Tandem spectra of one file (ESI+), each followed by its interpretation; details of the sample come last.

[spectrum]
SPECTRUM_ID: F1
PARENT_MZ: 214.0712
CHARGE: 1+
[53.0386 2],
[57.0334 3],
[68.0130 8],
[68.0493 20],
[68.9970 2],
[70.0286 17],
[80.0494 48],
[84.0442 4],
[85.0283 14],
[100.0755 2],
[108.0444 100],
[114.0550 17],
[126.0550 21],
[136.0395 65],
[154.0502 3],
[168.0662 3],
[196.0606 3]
Likely formula C9H11NO5 ([M+H]+, ion C9H12NO5+). (p = 0.98). Eluted at 3.0 min.
Assigned peaks: 136.0395 = C7H6NO2+ (C2H6O3 lost) | 126.0550 = C6H8NO2+ (C3H4O3 lost) | 114.0550 = C5H8NO2+ | 108.0444 = C6H6NO+ | 85.0283 = C4H5O2+ | 84.0442 = C4H6NO+ | 80.0494 = C5H6N+ | 70.0286 = C3H4NO+ | 68.0493 = C4H6N+ | 68.0130 = C3H2NO+

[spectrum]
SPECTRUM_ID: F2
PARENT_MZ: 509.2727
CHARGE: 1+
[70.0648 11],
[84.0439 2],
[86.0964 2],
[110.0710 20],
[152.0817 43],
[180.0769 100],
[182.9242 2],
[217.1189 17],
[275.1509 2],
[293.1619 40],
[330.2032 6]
Likely formula C23H36N6O7 ([M+H]+, ion C23H37N6O7+). Class: Polypeptides. (p = 0.99). Eluted at 3.3 min.
Assigned peaks: 330.2032 = C15H28N3O5+ | 293.1619 = C16H23NO4+• | 180.0769 = C8H10N3O2+ | 152.0817 = C7H10N3O+ | 110.0710 = C5H8N3+ | 70.0648 = C4H8N+

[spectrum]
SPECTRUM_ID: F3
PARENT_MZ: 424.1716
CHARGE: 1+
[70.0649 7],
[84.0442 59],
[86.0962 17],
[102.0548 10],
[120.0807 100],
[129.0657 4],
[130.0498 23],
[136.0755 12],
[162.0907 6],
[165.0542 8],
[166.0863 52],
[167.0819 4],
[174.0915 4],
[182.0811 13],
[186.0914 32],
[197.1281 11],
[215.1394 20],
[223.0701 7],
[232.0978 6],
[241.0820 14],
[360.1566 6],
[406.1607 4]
Likely formula C19H25N3O8 ([M+H]+, ion C19H26N3O8+). (p = 0.99). Eluted at 3.1 min.
Possible structures for C19H25N3O8 [M+H]+ (probability): 8% NC(CCC(=O)O)C(=O)NC(CCC(=O)NC(Cc1ccccc1)C(=O)O)C(=O)O | 3% NC(CCC(=O)NC(Cc1ccccc1)C(=O)O)C(=O)NC(CCC(=O)O)C(=O)O (in silico) | 89% none of these
Assigned peaks: 406.1607 = C19H24N3O7+ (H2O lost) | 241.0820 = C10H13N2O5+ | 215.1394 = C10H19N2O3+ | 197.1281 = C10H17N2O2+ | 186.0914 = C12H12NO+ | 182.0811 = C9H12NO3+ | 174.0915 = C11H12NO+ | 167.0819 = C8H11N2O2+ | 166.0863 = C9H12NO2+ | 165.0542 = C9H9O3+ | 162.0907 = C10H12NO+ | 136.0755 = C8H10NO+ | 130.0498 = C5H8NO3+ | 129.0657 = C5H9N2O2+ | 120.0807 = C8H10N+ | 102.0548 = C4H8NO2+ | 86.0962 = C5H12N+ | 84.0442 = C4H6NO+ | 70.0649 = C4H8N+

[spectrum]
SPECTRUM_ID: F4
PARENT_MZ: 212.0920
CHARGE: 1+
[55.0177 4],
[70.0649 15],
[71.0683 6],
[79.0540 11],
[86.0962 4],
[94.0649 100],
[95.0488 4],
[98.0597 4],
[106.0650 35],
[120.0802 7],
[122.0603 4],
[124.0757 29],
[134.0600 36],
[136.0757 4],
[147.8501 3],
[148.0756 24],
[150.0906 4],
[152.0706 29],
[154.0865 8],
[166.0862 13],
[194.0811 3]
Likely formula C10H13NO4 ([M+H]+, ion C10H14NO4+). (p = 0.99). Eluted at 3.2 min.
Possible structures for C10H13NO4 [M+H]+ (probability): 8% Cc1c(CCC(=O)O)c[nH]c1C(=O)CO (in silico) | 8% 3-[4-(carboxymethyl)-5-methyl-1H-pyrrol-3-yl]propanoic acid, Cc1[nH]cc(CCC(=O)O)c1CC(=O)O | 7% 3-[4-(2-carboxyethyl)-1H-pyrrol-3-yl]propanoic acid, O=C(O)CCc1c[nH]cc1CCC(=O)O | 5% 3-[5-(2-carboxyethyl)-1H-pyrrol-2-yl]propanoic acid, O=C(O)CCc1ccc(CCC(=O)O)[nH]1 | 72% none of these
Assigned peaks: 166.0862 = C9H12NO2+ (CH2O2 lost) | 154.0865 = C8H12NO2+ (C2H2O2 lost) | 152.0706 = C8H10NO2+ (C2H4O2 lost) | 150.0906 = C9H12NO+ (CH2O3 lost) | 148.0756 = C9H10NO+ (CH2O2 + H2O lost) | 134.0600 = C8H8NO+ (C2H6O3 lost) | 124.0757 = C7H10NO+ (C3H4O3 lost) | 120.0802 = C8H10N+ (C2H4O4 lost) | 106.0650 = C7H8N+ | 98.0597 = C5H8NO+ | 94.0649 = C6H8N+ | 79.0540 = C6H7+ | 70.0649 = C4H8N+

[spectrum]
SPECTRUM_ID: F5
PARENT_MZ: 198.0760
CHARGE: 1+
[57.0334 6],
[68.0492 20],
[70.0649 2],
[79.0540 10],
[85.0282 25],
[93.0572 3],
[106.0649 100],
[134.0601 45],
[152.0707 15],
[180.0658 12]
Likely formula C9H11NO4 ([M+H]+, ion C9H12NO4+). (p = 0.92). Eluted at 3.1 min.
Possible structures for C9H11NO4 [M+H]+ (probability): 14% 2-pyrrol-1-ylpentanedioic acid, O=C(O)CCC(C(=O)O)n1cccc1 | 86% none of these
Assigned peaks: 180.0658 = C9H10NO3+ (H2O lost) | 152.0707 = C8H10NO2+ (CH2O2 lost) | 134.0601 = C8H8NO+ (CH2O2 + H2O lost) | 106.0649 = C7H8N+ (C2H4O4 lost) | 85.0282 = C4H5O2+ | 79.0540 = C6H7+ | 68.0492 = C4H6N+ | 57.0334 = C3H5O+

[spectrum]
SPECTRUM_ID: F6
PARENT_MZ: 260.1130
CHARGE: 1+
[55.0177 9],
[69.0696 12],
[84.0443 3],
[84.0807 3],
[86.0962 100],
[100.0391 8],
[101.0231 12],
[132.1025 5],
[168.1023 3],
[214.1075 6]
Likely formula C11H17NO6 ([M+H]+, ion C11H18NO6+). Class: Carboxylic acids and derivatives. (p = 0.99). Eluted at 3.2 min.
Assigned peaks: 214.1075 = C10H16NO4+ (CH2O2 lost) | 132.1025 = C6H14NO2+ | 101.0231 = C4H5O3+ | 100.0391 = C4H6NO2+ | 86.0962 = C5H12N+ | 69.0696 = C5H9+ | 55.0177 = C3H3O+

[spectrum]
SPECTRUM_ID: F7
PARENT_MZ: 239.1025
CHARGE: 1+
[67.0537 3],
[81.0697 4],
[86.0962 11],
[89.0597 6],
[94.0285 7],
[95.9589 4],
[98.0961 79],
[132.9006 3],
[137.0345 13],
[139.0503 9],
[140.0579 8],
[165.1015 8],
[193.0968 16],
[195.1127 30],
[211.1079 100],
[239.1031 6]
Likely formula C11H14N2O4 ([M+H]+, ion C11H15N2O4+). (p = 0.75). Eluted at 3.3 min.
Assigned peaks: 239.1031 = precursor | 211.1079 = C10H15N2O3+ (CO lost) | 195.1127 = C10H15N2O2+ (CO2 lost) | 193.0968 = C10H13N2O2+ (CH2O2 lost) | 165.1015 = C9H13N2O+ (C2H2O3 lost) | 139.0503 = C6H7N2O2+ | 137.0345 = C6H5N2O2+ | 98.0961 = C6H12N+ | 94.0285 = C5H4NO+ | 89.0597 = C4H9O2+ | 86.0962 = C5H12N+

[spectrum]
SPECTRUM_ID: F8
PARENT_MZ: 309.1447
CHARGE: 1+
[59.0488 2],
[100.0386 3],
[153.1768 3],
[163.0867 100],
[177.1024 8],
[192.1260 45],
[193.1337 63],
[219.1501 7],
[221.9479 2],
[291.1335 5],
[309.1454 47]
Ion formula probably C15H21N2O5+. (p = 0.51). Eluted at 3.2 min.
Assigned peaks: 309.1454 = precursor | 291.1335 = C15H19N2O4+ (H2O lost) | 193.1337 = C11H17N2O+ | 192.1260 = C11H16N2O+• | 177.1024 = C10H13N2O+ | 163.0867 = C9H11N2O+

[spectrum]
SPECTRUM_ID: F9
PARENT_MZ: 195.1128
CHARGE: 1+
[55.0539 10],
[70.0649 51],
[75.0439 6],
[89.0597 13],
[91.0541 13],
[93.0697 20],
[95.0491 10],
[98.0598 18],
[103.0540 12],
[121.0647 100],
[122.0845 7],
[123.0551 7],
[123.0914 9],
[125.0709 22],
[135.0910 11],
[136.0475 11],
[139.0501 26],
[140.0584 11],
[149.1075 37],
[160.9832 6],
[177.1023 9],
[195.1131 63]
Ion formula C10H15N2O2+; adduct and structure open. (p = 0.98). Eluted at 3.0 min.
Assigned peaks: 195.1131 = precursor | 177.1023 = C10H13N2O+ (H2O lost) | 149.1075 = C9H13N2+ (CH2O2 lost) | 140.0584 = C6H8N2O2+• | 139.0501 = C6H7N2O2+ (C4H8 lost) | 135.0910 = C8H11N2+ (C2H4O2 lost) | 125.0709 = C6H9N2O+ (C4H6O lost) | 123.0914 = C7H11N2+ (C3H4O2 lost) | 123.0551 = C6H7N2O+ (C4H8O lost) | 121.0647 = C8H9O+ (C2H6N2O lost) | 103.0540 = C8H7+ (C2H8N2O2 lost) | 98.0598 = C5H8NO+ (C5H7NO lost) | 95.0491 = C6H7O+ | 93.0697 = C7H9+ | 91.0541 = C7H7+ | 75.0439 = C3H7O2+ | 70.0649 = C4H8N+ | 55.0539 = C4H7+

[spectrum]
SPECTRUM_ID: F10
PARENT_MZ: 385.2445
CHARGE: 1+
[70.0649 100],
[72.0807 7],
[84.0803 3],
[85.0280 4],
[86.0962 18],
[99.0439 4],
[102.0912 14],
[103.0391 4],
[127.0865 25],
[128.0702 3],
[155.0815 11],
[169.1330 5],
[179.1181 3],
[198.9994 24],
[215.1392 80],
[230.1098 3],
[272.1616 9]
Likely formula C18H32N4O5 ([M+H]+, ion C18H33N4O5+). (p = 0.96). Eluted at 3.3 min.
Possible structures for C18H32N4O5 [M+H]+ (probability): 11% CC(C)CC(N)C(=O)NCC(=O)N1CCCC1C(=O)NC(C(=O)O)C(C)C (in silico) | 9% CCC(C)C(N)C(=O)NCC(=O)N1CCCC1C(=O)NC(C(=O)O)C(C)C (in silico) | 80% none of these
Assigned peaks: 215.1392 = C10H19N2O3+ | 169.1330 = C9H17N2O+ | 155.0815 = C7H11N2O2+ | 127.0865 = C6H11N2O+ | 103.0391 = C4H7O3+ | 102.0912 = C5H12NO+ | 86.0962 = C5H12N+ | 72.0807 = C4H10N+ | 70.0649 = C4H8N+

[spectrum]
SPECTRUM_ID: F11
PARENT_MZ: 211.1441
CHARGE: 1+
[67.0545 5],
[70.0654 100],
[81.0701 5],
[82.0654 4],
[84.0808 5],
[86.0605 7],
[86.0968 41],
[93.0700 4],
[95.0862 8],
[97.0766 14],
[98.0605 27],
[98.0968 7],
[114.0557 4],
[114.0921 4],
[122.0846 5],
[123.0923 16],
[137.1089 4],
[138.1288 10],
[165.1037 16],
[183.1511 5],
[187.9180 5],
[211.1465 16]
Formula C11H18N2O2, ion [M+H]+. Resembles Cyclo(proline-leucine) (CC(C)CC1NC(=O)C2CCCN2C1=O) but not peak for peak; possibly an isomer. Eluted at 3.3 min.
Assigned peaks: 211.1465 = precursor | 114.0921 = C6H12NO+ (C5H7NO lost) | 98.0605 = C5H8NO+ | 86.0968 = C5H12N+ | 70.0654 = C4H8N+

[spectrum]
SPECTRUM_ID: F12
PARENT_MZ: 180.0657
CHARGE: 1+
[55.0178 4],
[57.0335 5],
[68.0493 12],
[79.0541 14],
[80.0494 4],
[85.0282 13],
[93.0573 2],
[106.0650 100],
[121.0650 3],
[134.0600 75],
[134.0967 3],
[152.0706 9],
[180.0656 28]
Ion formula C9H10NO3+; adduct and structure open. (p = 1.00). Eluted at 3.1 min.
Possible structures (probability): 21% 2-pyrrol-1-ylpentanedioic acid, O=C(O)CCC(C(=O)O)n1cccc1 as [M+H-H2O]+ | 3% 8-oxo-6,7-dihydro-5H-indolizine-5-carboxylic acid, O=C1CCC(C(=O)O)n2cccc21 as [M+H]+ | 76% none of these
Assigned peaks: 180.0656 = precursor | 152.0706 = C8H10NO2+ (CO lost) | 134.0600 = C8H8NO+ (CH2O2 lost) | 106.0650 = C7H8N+ (C2H2O3 lost) | 85.0282 = C4H5O2+ (C5H5NO lost) | 79.0541 = C6H7+ | 68.0493 = C4H6N+ | 57.0335 = C3H5O+

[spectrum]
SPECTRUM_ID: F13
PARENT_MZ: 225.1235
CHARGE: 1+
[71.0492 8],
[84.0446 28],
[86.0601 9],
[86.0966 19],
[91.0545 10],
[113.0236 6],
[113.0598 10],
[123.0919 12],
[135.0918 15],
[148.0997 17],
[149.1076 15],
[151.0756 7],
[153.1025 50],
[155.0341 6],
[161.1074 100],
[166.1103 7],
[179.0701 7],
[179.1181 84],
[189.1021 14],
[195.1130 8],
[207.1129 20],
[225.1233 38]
Likely formula C11H16N2O3 ([M+H]+, ion C11H17N2O3+). (p = 0.85). Eluted at 3.0 min.
Assigned peaks: 225.1233 = precursor | 207.1129 = C11H15N2O2+ (H2O lost) | 195.1130 = C10H15N2O2+ (CH2O lost) | 189.1021 = C11H13N2O+ (2 H2O lost) | 179.1181 = C10H15N2O+ (CH2O2 lost) | 179.0701 = C10H11O3+ (CH6N2 lost) | 161.1074 = C10H13N2+ (CH2O2 + H2O lost) | 153.1025 = C8H13N2O+ (C3H4O2 lost) | 151.0756 = C9H11O2+ (C2H6N2O lost) | 149.1076 = C9H13N2+ (C2H4O3 lost) | 148.0997 = C9H12N2+• | 135.0918 = C8H11N2+ (C3H6O3 lost) | 123.0919 = C7H11N2+ | 113.0598 = C6H9O2+ | 113.0236 = C5H5O3+ | 91.0545 = C7H7+ | 86.0966 = C5H12N+ | 86.0601 = C4H8NO+ | 84.0446 = C4H6NO+ | 71.0492 = C4H7O+

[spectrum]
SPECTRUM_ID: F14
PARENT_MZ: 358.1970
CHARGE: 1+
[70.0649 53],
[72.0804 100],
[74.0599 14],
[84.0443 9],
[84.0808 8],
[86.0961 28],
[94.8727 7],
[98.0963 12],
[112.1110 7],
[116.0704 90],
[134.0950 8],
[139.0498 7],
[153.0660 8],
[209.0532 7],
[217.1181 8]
Likely formula C16H27N3O6 ([M+H]+, ion C16H28N3O6+). (p = 0.94). Eluted at 3.2 min.
Assigned peaks: 217.1181 = C9H17N2O4+ | 153.0660 = C7H9N2O2+ | 139.0498 = C6H7N2O2+ | 116.0704 = C5H10NO2+ | 98.0963 = C6H12N+ | 86.0961 = C5H12N+ | 84.0808 = C5H10N+ | 84.0443 = C4H6NO+ | 74.0599 = C3H8NO+ | 72.0804 = C4H10N+ | 70.0649 = C4H8N+

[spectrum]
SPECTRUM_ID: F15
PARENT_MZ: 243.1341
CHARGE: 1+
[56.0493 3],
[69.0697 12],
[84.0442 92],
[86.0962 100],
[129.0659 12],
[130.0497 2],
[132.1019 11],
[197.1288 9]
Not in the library, but it fragments like Pro-ile (CCC(C)C(NC(=O)C1CCCN1)C(=O)O) offset by +13.9793 = +O -H2. Likely C11H18N2O4, observed as [M+H]+. Suggests CH2 oxidized to a carbonyl. The formula is firmer than the structure. Eluted at 3.3 min.
Assigned peaks: 197.1288 = C10H17N2O2+ (CH2O2 lost) | 132.1019 = C6H14NO2+ | 130.0497 = C5H8NO3+ | 86.0962 = C5H12N+ | 84.0442 = C4H6NO+ | 69.0697 = C5H9+

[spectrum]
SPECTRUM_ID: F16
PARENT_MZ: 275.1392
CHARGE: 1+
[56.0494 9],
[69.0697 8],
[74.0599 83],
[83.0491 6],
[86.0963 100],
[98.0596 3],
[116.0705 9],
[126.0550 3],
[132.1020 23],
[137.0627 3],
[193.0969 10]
Ion formula C15H19N2O3+; adduct and structure open. (p = 0.97). Eluted at 3.3 min.
Assigned peaks: 193.0969 = C10H13N2O2+ (C5H6O lost) | 132.1020 = C6H14NO2+ | 116.0705 = C5H10NO2+ | 86.0963 = C5H12N+ | 83.0491 = C5H7O+ | 74.0599 = C3H8NO+ | 69.0697 = C5H9+ | 56.0494 = C3H6N+

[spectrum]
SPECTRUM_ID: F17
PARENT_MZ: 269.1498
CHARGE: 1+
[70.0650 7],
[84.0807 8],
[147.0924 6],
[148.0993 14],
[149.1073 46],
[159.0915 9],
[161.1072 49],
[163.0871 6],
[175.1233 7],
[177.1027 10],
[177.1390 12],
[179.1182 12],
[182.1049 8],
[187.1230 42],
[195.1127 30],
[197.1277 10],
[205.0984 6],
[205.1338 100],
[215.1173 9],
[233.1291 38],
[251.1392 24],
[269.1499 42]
Likely formula C13H20N2O4 ([M+H]+, ion C13H21N2O4+). (p = 0.96). Eluted at 3.0 min.
Assigned peaks: 269.1499 = precursor | 251.1392 = C13H19N2O3+ (H2O lost) | 233.1291 = C13H17N2O2+ (2 H2O lost) | 215.1173 = C13H15N2O+ (3 H2O lost) | 205.1338 = C12H17N2O+ (CH2O2 + H2O lost) | 197.1277 = C10H17N2O2+ (C3H4O2 lost) | 195.1127 = C10H15N2O2+ (C3H6O2 lost) | 187.1230 = C12H15N2+ (CH6O4 lost) | 179.1182 = C10H15N2O+ (C3H6O3 lost) | 177.1390 = C11H17N2+ (C2H4O4 lost) | 177.1027 = C10H13N2O+ (C3H8O3 lost) | 175.1233 = C11H15N2+ (C2H6O4 lost) | 163.0871 = C9H11N2O+ | 161.1072 = C10H13N2+ | 159.0915 = C10H11N2+ | 149.1073 = C9H13N2+ | 148.0993 = C9H12N2+• | 147.0924 = C9H11N2+ | 84.0807 = C5H10N+ | 70.0650 = C4H8N+

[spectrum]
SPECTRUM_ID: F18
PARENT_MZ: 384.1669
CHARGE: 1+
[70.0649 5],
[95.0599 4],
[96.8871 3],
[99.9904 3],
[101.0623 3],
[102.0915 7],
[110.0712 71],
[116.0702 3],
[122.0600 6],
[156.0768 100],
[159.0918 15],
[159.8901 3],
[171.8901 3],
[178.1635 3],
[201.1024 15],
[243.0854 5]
Likely formula C19H21N5O4 ([M+H]+, ion C19H22N5O4+). (p = 0.99). Eluted at 3.1 min.
Possible structures for C19H21N5O4 [M+H]+ (probability): 23% CC(=O)NC(Cc1c[nH]c2ccccc12)C(=O)NC(Cc1cnc[nH]1)C(=O)O (in silico) | 77% none of these
Assigned peaks: 201.1024 = C12H13N2O+ | 159.0918 = C10H11N2+ | 156.0768 = C6H10N3O2+ | 122.0600 = C7H8NO+ | 110.0712 = C5H8N3+ | 102.0915 = C5H12NO+ | 70.0649 = C4H8N+

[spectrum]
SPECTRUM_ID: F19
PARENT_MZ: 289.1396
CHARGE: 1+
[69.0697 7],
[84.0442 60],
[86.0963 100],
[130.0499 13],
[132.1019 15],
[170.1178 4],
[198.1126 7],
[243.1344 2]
Likely formula C12H20N2O6 ([M+H]+, ion C12H21N2O6+). (p = 0.99). Eluted at 3.4 min.
Assigned peaks: 198.1126 = C10H16NO3+ (C2H5NO3 lost) | 170.1178 = C9H16NO2+ | 132.1019 = C6H14NO2+ | 130.0499 = C5H8NO3+ | 86.0963 = C5H12N+ | 84.0442 = C4H6NO+ | 69.0697 = C5H9+

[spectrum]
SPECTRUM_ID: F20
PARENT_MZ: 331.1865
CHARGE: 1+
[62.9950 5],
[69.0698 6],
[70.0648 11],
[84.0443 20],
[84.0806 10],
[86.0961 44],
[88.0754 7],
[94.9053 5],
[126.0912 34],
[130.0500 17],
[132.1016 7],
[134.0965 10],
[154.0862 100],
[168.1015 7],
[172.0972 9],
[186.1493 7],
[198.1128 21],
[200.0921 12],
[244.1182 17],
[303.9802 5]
Likely formula C15H26N2O6 ([M+H]+, ion C15H27N2O6+). (p = 0.96). Eluted at 3.1 min.
Assigned peaks: 244.1182 = C11H18NO5+ (C4H9NO lost) | 200.0921 = C9H14NO4+ | 198.1128 = C10H16NO3+ | 186.1493 = C10H20NO2+ | 172.0972 = C8H14NO3+ | 168.1015 = C9H14NO2+ | 154.0862 = C8H12NO2+ | 134.0965 = C9H12N+ | 132.1016 = C6H14NO2+ | 130.0500 = C5H8NO3+ | 126.0912 = C7H12NO+ | 88.0754 = C4H10NO+ | 86.0961 = C5H12N+ | 84.0806 = C5H10N+ | 84.0443 = C4H6NO+ | 70.0648 = C4H8N+ | 69.0698 = C5H9+

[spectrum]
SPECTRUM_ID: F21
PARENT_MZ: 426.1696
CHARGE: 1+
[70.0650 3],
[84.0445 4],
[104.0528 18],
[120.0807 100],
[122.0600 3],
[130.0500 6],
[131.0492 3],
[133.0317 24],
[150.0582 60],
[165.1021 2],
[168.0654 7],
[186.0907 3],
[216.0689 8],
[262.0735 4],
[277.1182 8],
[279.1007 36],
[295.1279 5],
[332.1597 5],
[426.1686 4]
Likely formula C19H27N3O6S ([M+H]+, ion C19H28N3O6S+). (p = 1.00). Eluted at 3.3 min.
Possible structures for C19H27N3O6S [M+H]+ (probability): 22% CSCCC(NC(=O)CCC(NC(=O)C(N)Cc1ccccc1)C(=O)O)C(=O)O (in silico) | 4% Phe-Glu-Met, CSCCC(NC(=O)C(CCC(=O)O)NC(=O)C(N)Cc1ccccc1)C(=O)O | 74% none of these
Assigned peaks: 426.1686 = precursor | 332.1597 = C17H22N3O4+ (C2H6O2S lost) | 295.1279 = C14H19N2O5+ | 277.1182 = C14H17N2O4+ | 216.0689 = C9H14NO3S+ | 168.0654 = C8H10NO3+ | 150.0582 = C5H12NO2S+ | 133.0317 = C5H9O2S+ | 130.0500 = C5H8NO3+ | 120.0807 = C8H10N+ | 104.0528 = C4H10NS+

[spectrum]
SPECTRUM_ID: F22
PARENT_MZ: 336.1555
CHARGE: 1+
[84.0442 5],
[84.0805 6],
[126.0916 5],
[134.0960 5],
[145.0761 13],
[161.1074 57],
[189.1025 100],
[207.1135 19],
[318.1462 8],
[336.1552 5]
Likely formula C16H21N3O5 ([M+H]+, ion C16H22N3O5+). (p = 0.73). Eluted at 3.3 min.
Assigned peaks: 336.1552 = precursor | 207.1135 = C11H15N2O2+ | 189.1025 = C11H13N2O+ | 161.1074 = C10H13N2+ | 145.0761 = C9H9N2+ | 134.0960 = C9H12N+ | 126.0916 = C7H12NO+ | 84.0805 = C5H10N+ | 84.0442 = C4H6NO+

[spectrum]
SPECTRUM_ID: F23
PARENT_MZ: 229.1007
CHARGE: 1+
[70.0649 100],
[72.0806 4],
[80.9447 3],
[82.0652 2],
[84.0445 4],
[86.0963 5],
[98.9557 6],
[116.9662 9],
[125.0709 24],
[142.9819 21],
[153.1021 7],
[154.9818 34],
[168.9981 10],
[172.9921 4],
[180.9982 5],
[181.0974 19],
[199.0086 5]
Likely formula C10H16N2O2S ([M+H]+, ion C10H17N2O2S+). (p = 0.95). Eluted at 3.1 min.
Possible structures for C10H16N2O2S [M+H]+ (probability): 31% cyclo(methionylpropyl), CSCCC1NC(=O)C2CCCN2C1=O | 69% none of these
Assigned peaks: 181.0974 = C9H13N2O2+ (CH4S lost) | 153.1021 = C8H13N2O+ (C2H4OS lost) | 125.0709 = C6H9N2O+ | 86.0963 = C5H12N+ | 72.0806 = C4H10N+ | 70.0649 = C4H8N+

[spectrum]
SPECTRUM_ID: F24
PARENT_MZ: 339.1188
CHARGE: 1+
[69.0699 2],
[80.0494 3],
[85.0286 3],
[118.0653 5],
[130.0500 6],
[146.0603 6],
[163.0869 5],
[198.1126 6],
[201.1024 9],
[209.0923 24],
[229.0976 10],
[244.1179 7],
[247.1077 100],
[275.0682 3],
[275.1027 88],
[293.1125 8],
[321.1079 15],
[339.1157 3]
Likely formula C15H18N2O7 ([M+H]+, ion C15H19N2O7+). (p = 0.94). Eluted at 3.1 min.
Assigned peaks: 339.1157 = precursor | 321.1079 = C15H17N2O6+ (H2O lost) | 293.1125 = C14H17N2O5+ (CH2O2 lost) | 275.1027 = C14H15N2O4+ (CH2O2 + H2O lost) | 247.1077 = C13H15N2O3+ (C2H4O4 lost) | 229.0976 = C13H13N2O2+ | 209.0923 = C10H13N2O3+ | 201.1024 = C12H13N2O+ | 198.1126 = C10H16NO3+ | 163.0869 = C9H11N2O+ | 146.0603 = C9H8NO+ | 130.0500 = C5H8NO3+ | 118.0653 = C8H8N+

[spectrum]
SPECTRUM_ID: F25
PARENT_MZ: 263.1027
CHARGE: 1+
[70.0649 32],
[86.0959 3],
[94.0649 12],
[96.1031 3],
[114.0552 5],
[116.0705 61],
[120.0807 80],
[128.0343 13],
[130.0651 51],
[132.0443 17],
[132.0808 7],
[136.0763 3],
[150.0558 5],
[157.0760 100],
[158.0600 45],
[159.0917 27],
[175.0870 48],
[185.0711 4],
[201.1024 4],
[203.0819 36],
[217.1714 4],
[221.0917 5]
Ion formula C13H15N2O4+; adduct and structure open. (p = 0.92). Eluted at 3.4 min.
Possible structures for C13H14N2O4 [M+H]+ (probability): 16% CC(=O)N1C(C(=O)O)CC2(O)c3ccccc3NC12 | 84% none of these
Assigned peaks: 221.0917 = C11H13N2O3+ (C2H2O lost) | 203.0819 = C11H11N2O2+ (C2H4O2 lost) | 175.0870 = C10H11N2O+ (C3H4O3 lost) | 159.0917 = C10H11N2+ | 158.0600 = C10H8NO+ | 157.0760 = C10H9N2+ | 150.0558 = C8H8NO2+ | 132.0808 = C9H10N+ | 132.0443 = C8H6NO+ | 130.0651 = C9H8N+ | 128.0343 = C5H6NO3+ | 120.0807 = C8H10N+ | 116.0705 = C5H10NO2+ | 114.0552 = C5H8NO2+ | 94.0649 = C6H8N+ | 70.0649 = C4H8N+

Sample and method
Organism or sample type: Amycolatopsis japonicum
Acquired on: Orbitrap ID-X
Preparation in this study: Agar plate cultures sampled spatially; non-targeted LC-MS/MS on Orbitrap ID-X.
Setting: agar plate
Project: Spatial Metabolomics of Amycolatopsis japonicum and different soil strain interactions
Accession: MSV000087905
